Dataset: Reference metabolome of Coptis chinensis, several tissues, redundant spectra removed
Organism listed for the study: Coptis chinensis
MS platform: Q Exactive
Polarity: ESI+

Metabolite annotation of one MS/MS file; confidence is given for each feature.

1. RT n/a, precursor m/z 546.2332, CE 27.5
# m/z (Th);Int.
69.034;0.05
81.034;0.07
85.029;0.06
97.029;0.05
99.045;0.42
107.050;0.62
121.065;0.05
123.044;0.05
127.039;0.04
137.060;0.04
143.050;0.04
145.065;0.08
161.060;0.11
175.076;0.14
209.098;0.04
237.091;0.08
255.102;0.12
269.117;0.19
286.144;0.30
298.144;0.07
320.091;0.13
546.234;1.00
Ion C28H36NO10+, likely [M+H]+ of C28H35NO10; structure open. (p = 0.94).
Annotated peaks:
  69.034 C4H5O+
  81.034 C5H5O+
  85.029 C4H5O2+
  97.029 C5H5O2+
  99.045 C5H7O2+
  107.050 C7H7O+
  121.065 C8H9O+
  123.044 C7H7O2+
  127.039 C6H7O3+
  137.060 C8H9O2+
  143.050 C10H7O+
  145.065 C10H9O+
  161.060 C10H9O2+
  175.076 C11H11O2+
  237.091 C16H13O2+
  255.102 C16H15O3+
  269.117 C17H17O3+
  286.144 C17H20NO3+
  298.144 C18H20NO3+
  546.234 C28H36NO10+ (precursor)

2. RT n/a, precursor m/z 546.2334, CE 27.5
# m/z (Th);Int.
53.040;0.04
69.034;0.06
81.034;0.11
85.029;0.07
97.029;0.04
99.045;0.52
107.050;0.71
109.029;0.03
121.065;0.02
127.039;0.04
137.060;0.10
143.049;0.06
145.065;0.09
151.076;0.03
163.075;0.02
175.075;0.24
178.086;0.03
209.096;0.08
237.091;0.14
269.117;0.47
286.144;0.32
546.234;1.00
Ion formula C28H36NO10+; adduct and structure open. (p = 0.95).
Annotated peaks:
  69.034 C4H5O+
  81.034 C5H5O+
  85.029 C4H5O2+
  97.029 C5H5O2+
  99.045 C5H7O2+
  107.050 C7H7O+
  109.029 C6H5O2+
  127.039 C6H7O3+
  137.060 C8H9O2+
  143.049 C10H7O+
  145.065 C10H9O+
  175.075 C11H11O2+
  178.086 C10H12NO2+
  209.096 C15H13O+
  237.091 C16H13O2+
  269.117 C17H17O3+
  286.144 C17H20NO3+
  546.234 C28H36NO10+ (precursor)

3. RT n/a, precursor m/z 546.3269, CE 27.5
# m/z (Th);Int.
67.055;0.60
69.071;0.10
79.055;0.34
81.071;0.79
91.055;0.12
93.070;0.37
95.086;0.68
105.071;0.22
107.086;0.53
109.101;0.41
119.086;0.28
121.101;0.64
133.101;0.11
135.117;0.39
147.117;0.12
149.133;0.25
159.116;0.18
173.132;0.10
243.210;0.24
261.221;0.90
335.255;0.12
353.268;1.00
Ion C27H48NO10+, likely [M+NH4]+ of C27H44O10; structure open. Likely class: Fatty Acyls. (p = 0.99).
Annotated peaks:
  67.055 C5H7+
  69.071 C5H9+
  79.055 C6H7+
  81.071 C6H9+
  91.055 C7H7+
  93.070 C7H9+
  95.086 C7H11+
  105.071 C8H9+
  107.086 C8H11+
  109.101 C8H13+
  119.086 C9H11+
  121.101 C9H13+
  133.101 C10H13+
  135.117 C10H15+
  147.117 C11H15+
  149.133 C11H17+
  159.116 C12H15+
  173.132 C13H17+
  243.210 C18H27+
  261.221 C18H29O+
  353.268 C21H37O4+
Ranked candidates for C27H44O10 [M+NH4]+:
  CCC=CCC=CCC=CCCCCCCCC(=O)OCC(O)COC1OC(C(=O)O)C(O)C(O)C1O (in silico), p=0.13
  none of these, p=0.87

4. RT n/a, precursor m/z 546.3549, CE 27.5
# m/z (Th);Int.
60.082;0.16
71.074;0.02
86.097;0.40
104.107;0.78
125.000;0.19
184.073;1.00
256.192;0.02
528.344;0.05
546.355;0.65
Lipid: LPC 20:3 (C28H52NO7P, [M+H]+).
Annotated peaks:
  60.082 C3H10N+
  86.097 C5H12N+
  104.107 C5H14NO+
  125.000 C2H6O4P+
  184.073 C5H15NO4P+
  528.344 C28H51NO6P+ (H2O lost)
  546.355 C28H53NO7P+ (precursor)

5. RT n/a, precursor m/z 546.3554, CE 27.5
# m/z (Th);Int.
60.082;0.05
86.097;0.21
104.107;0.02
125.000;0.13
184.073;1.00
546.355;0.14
Fragments are those of a lysophosphatidylcholine. Mass fits LPC 20:3, C28H52NO7P, as [M+H]+.
Annotated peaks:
  60.082 C3H10N+
  86.097 C5H12N+
  125.000 C2H6O4P+
  184.073 C5H15NO4P+
  546.355 C28H53NO7P+ (precursor)
